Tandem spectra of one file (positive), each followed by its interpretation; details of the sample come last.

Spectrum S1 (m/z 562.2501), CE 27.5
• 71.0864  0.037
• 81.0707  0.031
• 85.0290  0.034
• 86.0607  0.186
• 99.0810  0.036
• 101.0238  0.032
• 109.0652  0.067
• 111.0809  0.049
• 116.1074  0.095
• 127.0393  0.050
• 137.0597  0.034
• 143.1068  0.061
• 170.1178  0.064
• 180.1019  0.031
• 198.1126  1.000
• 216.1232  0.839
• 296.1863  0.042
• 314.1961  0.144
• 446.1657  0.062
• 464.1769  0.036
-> Formula only (level 4): ion C25H40NO13+; adduct uncertain.
Peak formulas, by exact mass: 446.1657 C19H28NO11+ | 314.1961 C16H28NO5+ | 296.1863 C16H26NO4+ | 216.1232 C10H18NO4+ | 198.1126 C10H16NO3+ | 170.1178 C9H16NO2+ | 143.1068 C8H15O2+ | 127.0393 C6H7O3+ | 116.1074 C6H14NO+ | 111.0809 C7H11O+ | 109.0652 C7H9O+ | 86.0607 C4H8NO+

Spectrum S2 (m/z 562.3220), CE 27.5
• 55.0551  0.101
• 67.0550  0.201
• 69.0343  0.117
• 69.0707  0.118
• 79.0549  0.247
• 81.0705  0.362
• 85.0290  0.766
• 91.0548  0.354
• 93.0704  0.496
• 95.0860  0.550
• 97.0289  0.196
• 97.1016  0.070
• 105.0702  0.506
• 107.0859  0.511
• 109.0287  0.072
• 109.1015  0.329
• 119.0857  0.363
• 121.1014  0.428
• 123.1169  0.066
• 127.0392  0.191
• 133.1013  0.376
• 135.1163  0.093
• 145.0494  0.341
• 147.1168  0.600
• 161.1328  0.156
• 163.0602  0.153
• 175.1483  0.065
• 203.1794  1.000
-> Likely formula C27H44O11 ([M+NH4]+, ion C27H48NO11+).
Peak formulas, by exact mass: 203.1794 C15H23+ | 175.1483 C13H19+ | 163.0602 C6H11O5+ | 161.1328 C12H17+ | 147.1168 C11H15+ | 145.0494 C6H9O4+ | 135.1163 C10H15+ | 133.1013 C10H13+ | 127.0392 C6H7O3+ | 123.1169 C9H15+ | 121.1014 C9H13+ | 119.0857 C9H11+ | 109.1015 C8H13+ | 109.0287 C6H5O2+ | 107.0859 C8H11+ | 105.0702 C8H9+ | 97.1016 C7H13+ | 97.0289 C5H5O2+ | 95.0860 C7H11+ | 93.0704 C7H9+ | 91.0548 C7H7+ | 85.0290 C4H5O2+ | 81.0705 C6H9+ | 79.0549 C6H7+ | 69.0707 C5H9+ | 69.0343 C4H5O+ | 67.0550 C5H7+ | 55.0551 C4H7+

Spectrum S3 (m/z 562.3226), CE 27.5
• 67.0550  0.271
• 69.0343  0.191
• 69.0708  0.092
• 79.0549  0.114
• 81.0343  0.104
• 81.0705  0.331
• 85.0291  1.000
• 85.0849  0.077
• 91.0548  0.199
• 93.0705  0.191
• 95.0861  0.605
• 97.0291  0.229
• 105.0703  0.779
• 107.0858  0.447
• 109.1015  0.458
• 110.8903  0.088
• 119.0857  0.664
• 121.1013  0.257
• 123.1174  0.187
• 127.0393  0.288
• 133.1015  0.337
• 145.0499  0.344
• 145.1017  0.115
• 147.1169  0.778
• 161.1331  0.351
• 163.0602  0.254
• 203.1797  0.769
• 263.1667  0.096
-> Likely formula C27H44O11 ([M+NH4]+, ion C27H48NO11+).
Peak formulas, by exact mass: 203.1797 C15H23+ | 163.0602 C6H11O5+ | 161.1331 C12H17+ | 147.1169 C11H15+ | 145.1017 C11H13+ | 145.0499 C6H9O4+ | 133.1015 C10H13+ | 127.0393 C6H7O3+ | 123.1174 C9H15+ | 121.1013 C9H13+ | 119.0857 C9H11+ | 109.1015 C8H13+ | 107.0858 C8H11+ | 105.0703 C8H9+ | 97.0291 C5H5O2+ | 95.0861 C7H11+ | 93.0705 C7H9+ | 91.0548 C7H7+ | 85.0291 C4H5O2+ | 81.0705 C6H9+ | 81.0343 C5H5O+ | 79.0549 C6H7+ | 69.0708 C5H9+ | 69.0343 C4H5O+ | 67.0550 C5H7+

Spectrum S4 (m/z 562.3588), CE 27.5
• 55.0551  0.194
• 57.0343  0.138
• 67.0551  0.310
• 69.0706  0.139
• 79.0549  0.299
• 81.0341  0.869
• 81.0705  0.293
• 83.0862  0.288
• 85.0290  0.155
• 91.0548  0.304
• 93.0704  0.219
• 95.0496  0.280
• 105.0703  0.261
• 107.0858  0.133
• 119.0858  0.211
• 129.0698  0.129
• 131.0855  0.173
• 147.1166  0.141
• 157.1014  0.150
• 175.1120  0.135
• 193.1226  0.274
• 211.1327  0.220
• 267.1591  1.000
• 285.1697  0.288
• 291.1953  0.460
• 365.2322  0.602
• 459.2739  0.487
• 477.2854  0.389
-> Likely formula C28H48O10 ([M+NH4]+, ion C28H52NO10+).
Peak formulas, by exact mass: 477.2854 C27H41O7+ | 459.2739 C27H39O6+ | 291.1953 C18H27O3+ | 285.1697 C15H25O5+ | 267.1591 C15H23O4+ | 211.1327 C12H19O3+ | 193.1226 C12H17O2+ | 175.1120 C12H15O+ | 157.1014 C12H13+ | 147.1166 C11H15+ | 131.0855 C10H11+ | 129.0698 C10H9+ | 119.0858 C9H11+ | 107.0858 C8H11+ | 105.0703 C8H9+ | 95.0496 C6H7O+ | 93.0704 C7H9+ | 91.0548 C7H7+ | 85.0290 C4H5O2+ | 83.0862 C6H11+ | 81.0705 C6H9+ | 81.0341 C5H5O+ | 79.0549 C6H7+ | 69.0706 C5H9+ | 67.0551 C5H7+ | 57.0343 C3H5O+ | 55.0551 C4H7+

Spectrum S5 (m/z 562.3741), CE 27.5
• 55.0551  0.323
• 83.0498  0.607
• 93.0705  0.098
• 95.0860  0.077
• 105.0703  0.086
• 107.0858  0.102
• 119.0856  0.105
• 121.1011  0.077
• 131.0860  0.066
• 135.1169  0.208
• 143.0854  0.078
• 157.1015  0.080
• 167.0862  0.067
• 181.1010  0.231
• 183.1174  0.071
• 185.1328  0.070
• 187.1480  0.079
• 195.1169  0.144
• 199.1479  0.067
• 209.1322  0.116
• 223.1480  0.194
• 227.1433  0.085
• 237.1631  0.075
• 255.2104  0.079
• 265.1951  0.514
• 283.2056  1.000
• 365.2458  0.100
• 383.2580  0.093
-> Likely formula C32H48O7 ([M+NH4]+, ion C32H52NO7+). Class: Prenol lipids.
Peak formulas, by exact mass: 383.2580 C25H35O3+ | 283.2056 C20H27O+ | 265.1951 C20H25+ | 255.2104 C19H27+ | 237.1631 C18H21+ | 227.1433 C16H19O+ | 223.1480 C17H19+ | 209.1322 C16H17+ | 199.1479 C15H19+ | 195.1169 C15H15+ | 187.1480 C14H19+ | 185.1328 C14H17+ | 183.1174 C14H15+ | 181.1010 C14H13+ | 167.0862 C13H11+ | 157.1015 C12H13+ | 143.0854 C11H11+ | 135.1169 C10H15+ | 131.0860 C10H11+ | 121.1011 C9H13+ | 119.0856 C9H11+ | 107.0858 C8H11+ | 105.0703 C8H9+ | 95.0860 C7H11+ | 93.0705 C7H9+ | 83.0498 C5H7O+ | 55.0551 C4H7+

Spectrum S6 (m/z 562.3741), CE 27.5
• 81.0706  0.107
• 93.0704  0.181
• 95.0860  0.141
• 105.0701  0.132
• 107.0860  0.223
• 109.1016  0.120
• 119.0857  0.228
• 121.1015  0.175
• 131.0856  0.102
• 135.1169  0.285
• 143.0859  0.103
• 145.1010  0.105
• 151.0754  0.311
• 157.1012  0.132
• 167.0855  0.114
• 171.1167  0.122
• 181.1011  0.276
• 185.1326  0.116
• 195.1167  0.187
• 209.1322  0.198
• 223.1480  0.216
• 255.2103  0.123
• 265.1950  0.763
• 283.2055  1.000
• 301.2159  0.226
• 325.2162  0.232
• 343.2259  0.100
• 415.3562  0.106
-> Likely formula C32H48O7 ([M+NH4]+, ion C32H52NO7+).
Peak formulas, by exact mass: 415.3562 C28H47O2+ | 343.2259 C22H31O3+ | 325.2162 C22H29O2+ | 301.2159 C20H29O2+ | 283.2055 C20H27O+ | 265.1950 C20H25+ | 255.2103 C19H27+ | 223.1480 C17H19+ | 209.1322 C16H17+ | 195.1167 C15H15+ | 185.1326 C14H17+ | 181.1011 C14H13+ | 171.1167 C13H15+ | 167.0855 C13H11+ | 157.1012 C12H13+ | 151.0754 C9H11O2+ | 145.1010 C11H13+ | 143.0859 C11H11+ | 135.1169 C10H15+ | 131.0856 C10H11+ | 121.1015 C9H13+ | 119.0857 C9H11+ | 109.1016 C8H13+ | 107.0860 C8H11+ | 105.0701 C8H9+ | 95.0860 C7H11+ | 93.0704 C7H9+ | 81.0706 C6H9+

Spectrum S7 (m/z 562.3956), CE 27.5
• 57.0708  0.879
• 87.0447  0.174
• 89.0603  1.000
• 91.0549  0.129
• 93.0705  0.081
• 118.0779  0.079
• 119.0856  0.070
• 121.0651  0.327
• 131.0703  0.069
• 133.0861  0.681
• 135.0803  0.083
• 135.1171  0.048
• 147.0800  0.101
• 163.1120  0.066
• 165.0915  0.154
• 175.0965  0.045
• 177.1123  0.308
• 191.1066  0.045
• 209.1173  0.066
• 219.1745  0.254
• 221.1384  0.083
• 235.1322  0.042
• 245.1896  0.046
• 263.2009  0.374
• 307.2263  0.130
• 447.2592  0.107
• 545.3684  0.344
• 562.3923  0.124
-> Likely formula C29H52O9 ([M+NH4]+, ion C29H56NO9+). Class: Benzene and substituted derivatives.
Peak formulas, by exact mass: 562.3923 C29H56NO9+ (precursor) | 545.3684 C29H53O9+ | 447.2592 C22H39O9+ | 307.2263 C19H31O3+ | 263.2009 C17H27O2+ | 245.1896 C17H25O+ | 235.1322 C14H19O3+ | 221.1384 C10H21O5+ | 219.1745 C15H23O+ | 209.1173 C12H17O3+ | 191.1066 C12H15O2+ | 177.1123 C8H17O4+ | 175.0965 C8H15O4+ | 165.0915 C10H13O2+ | 163.1120 C11H15O+ | 147.0800 C10H11O+ | 135.1171 C10H15+ | 135.0803 C9H11O+ | 133.0861 C6H13O3+ | 131.0703 C6H11O3+ | 121.0651 C8H9O+ | 119.0856 C9H11+ | 93.0705 C7H9+ | 91.0549 C7H7+ | 89.0603 C4H9O2+ | 87.0447 C4H7O2+ | 57.0708 C4H9+

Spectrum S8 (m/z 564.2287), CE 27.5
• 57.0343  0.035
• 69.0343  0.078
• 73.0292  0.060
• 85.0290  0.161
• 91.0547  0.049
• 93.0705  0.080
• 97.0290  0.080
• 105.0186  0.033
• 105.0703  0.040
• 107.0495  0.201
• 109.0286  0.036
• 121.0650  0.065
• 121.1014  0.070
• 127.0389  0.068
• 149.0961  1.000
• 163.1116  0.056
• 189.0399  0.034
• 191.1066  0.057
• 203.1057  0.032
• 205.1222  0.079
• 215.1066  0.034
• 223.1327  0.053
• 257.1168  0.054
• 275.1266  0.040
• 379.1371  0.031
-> Likely formula C24H34O14 ([M+NH4]+, ion C24H38NO14+).
Peak formulas, by exact mass: 257.1168 C16H17O3+ | 223.1327 C13H19O3+ | 205.1222 C13H17O2+ | 191.1066 C12H15O2+ | 163.1116 C11H15O+ | 149.0961 C10H13O+ | 127.0389 C6H7O3+ | 121.1014 C9H13+ | 121.0650 C8H9O+ | 107.0495 C7H7O+ | 105.0703 C8H9+ | 97.0290 C5H5O2+ | 93.0705 C7H9+ | 91.0547 C7H7+ | 85.0290 C4H5O2+ | 73.0292 C3H5O2+ | 69.0343 C4H5O+

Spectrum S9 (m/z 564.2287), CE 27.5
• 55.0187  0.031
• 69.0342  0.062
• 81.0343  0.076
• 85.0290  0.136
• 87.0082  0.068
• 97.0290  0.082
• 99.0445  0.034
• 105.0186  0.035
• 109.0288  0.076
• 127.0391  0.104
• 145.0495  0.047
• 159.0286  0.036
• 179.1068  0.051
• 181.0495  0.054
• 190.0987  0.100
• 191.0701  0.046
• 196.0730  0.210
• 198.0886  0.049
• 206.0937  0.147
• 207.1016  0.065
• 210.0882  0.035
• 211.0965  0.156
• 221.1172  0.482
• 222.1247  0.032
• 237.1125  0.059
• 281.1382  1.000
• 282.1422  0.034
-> Ion formula probably C24H38NO14+.
Peak formulas, by exact mass: 281.1382 C15H21O5+ | 237.1125 C13H17O4+ | 221.1172 C13H17O3+ | 211.0965 C11H15O4+ | 207.1016 C12H15O3+ | 206.0937 C12H14O3+• | 196.0730 C10H12O4+• | 191.0701 C11H11O3+ | 190.0987 C12H14O2+• | 181.0495 C9H9O4+ | 179.1068 C11H15O2+ | 145.0495 C6H9O4+ | 127.0391 C6H7O3+ | 109.0288 C6H5O2+ | 97.0290 C5H5O2+ | 87.0082 C3H3O3+ | 85.0290 C4H5O2+ | 81.0343 C5H5O+ | 69.0342 C4H5O+

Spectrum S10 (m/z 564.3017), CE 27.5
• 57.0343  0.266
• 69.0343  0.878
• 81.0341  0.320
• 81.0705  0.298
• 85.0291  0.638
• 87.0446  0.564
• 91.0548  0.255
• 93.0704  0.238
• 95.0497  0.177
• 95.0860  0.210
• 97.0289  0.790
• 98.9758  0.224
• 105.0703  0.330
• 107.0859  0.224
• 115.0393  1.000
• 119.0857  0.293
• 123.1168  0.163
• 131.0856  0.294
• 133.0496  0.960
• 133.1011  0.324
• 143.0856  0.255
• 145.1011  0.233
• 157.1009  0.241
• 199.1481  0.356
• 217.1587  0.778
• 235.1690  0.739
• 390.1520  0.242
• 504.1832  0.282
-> Likely formula C26H42O12 ([M+NH4]+, ion C26H46NO12+).
Peak formulas, by exact mass: 390.1520 C17H26O10+• | 235.1690 C15H23O2+ | 217.1587 C15H21O+ | 199.1481 C15H19+ | 157.1009 C12H13+ | 145.1011 C11H13+ | 143.0856 C11H11+ | 133.1011 C10H13+ | 133.0496 C5H9O4+ | 131.0856 C10H11+ | 123.1168 C9H15+ | 119.0857 C9H11+ | 115.0393 C5H7O3+ | 107.0859 C8H11+ | 105.0703 C8H9+ | 97.0289 C5H5O2+ | 95.0860 C7H11+ | 95.0497 C6H7O+ | 93.0704 C7H9+ | 91.0548 C7H7+ | 87.0446 C4H7O2+ | 85.0291 C4H5O2+ | 81.0705 C6H9+ | 81.0341 C5H5O+ | 69.0343 C4H5O+ | 57.0343 C3H5O+

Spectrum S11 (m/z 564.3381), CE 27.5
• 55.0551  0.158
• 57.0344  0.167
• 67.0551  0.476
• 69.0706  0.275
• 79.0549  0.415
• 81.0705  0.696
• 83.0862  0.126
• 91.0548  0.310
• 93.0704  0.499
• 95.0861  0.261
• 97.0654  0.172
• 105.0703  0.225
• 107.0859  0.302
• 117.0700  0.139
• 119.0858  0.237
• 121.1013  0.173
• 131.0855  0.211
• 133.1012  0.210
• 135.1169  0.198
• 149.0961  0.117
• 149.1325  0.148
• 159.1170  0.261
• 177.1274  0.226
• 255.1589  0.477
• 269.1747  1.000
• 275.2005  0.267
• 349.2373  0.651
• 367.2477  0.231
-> Likely formula C27H46O11 ([M+NH4]+, ion C27H50NO11+).
Peak formulas, by exact mass: 367.2477 C21H35O5+ | 275.2005 C18H27O2+ | 269.1747 C15H25O4+ | 255.1589 C14H23O4+ | 177.1274 C12H17O+ | 159.1170 C12H15+ | 149.1325 C11H17+ | 149.0961 C10H13O+ | 135.1169 C10H15+ | 133.1012 C10H13+ | 131.0855 C10H11+ | 121.1013 C9H13+ | 119.0858 C9H11+ | 117.0700 C9H9+ | 107.0859 C8H11+ | 105.0703 C8H9+ | 97.0654 C6H9O+ | 95.0861 C7H11+ | 93.0704 C7H9+ | 91.0548 C7H7+ | 83.0862 C6H11+ | 81.0705 C6H9+ | 79.0549 C6H7+ | 69.0706 C5H9+ | 67.0551 C5H7+ | 57.0344 C3H5O+ | 55.0551 C4H7+

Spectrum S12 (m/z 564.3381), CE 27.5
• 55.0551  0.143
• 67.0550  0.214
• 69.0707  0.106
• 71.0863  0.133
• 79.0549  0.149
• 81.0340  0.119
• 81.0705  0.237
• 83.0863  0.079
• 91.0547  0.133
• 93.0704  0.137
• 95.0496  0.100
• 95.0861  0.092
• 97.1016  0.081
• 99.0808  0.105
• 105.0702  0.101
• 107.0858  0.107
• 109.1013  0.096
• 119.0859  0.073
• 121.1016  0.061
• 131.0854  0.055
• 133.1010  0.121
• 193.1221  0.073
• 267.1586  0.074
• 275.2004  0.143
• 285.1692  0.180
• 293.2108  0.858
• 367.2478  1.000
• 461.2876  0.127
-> Likely formula C27H46O11 ([M+NH4]+, ion C27H50NO11+).
Peak formulas, by exact mass: 367.2478 C21H35O5+ | 293.2108 C18H29O3+ | 285.1692 C15H25O5+ | 275.2004 C18H27O2+ | 267.1586 C15H23O4+ | 193.1221 C12H17O2+ | 133.1010 C10H13+ | 131.0854 C10H11+ | 121.1016 C9H13+ | 119.0859 C9H11+ | 109.1013 C8H13+ | 107.0858 C8H11+ | 105.0702 C8H9+ | 99.0808 C6H11O+ | 97.1016 C7H13+ | 95.0861 C7H11+ | 95.0496 C6H7O+ | 93.0704 C7H9+ | 91.0547 C7H7+ | 83.0863 C6H11+ | 81.0705 C6H9+ | 81.0340 C5H5O+ | 79.0549 C6H7+ | 71.0863 C5H11+ | 69.0707 C5H9+ | 67.0550 C5H7+ | 55.0551 C4H7+

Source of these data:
Organism listed for the study: Ardisia japonica
Instrument: Q Exactive
Title: Reference metabolome of Ardisia japonica, several tissues, redundant spectra removed
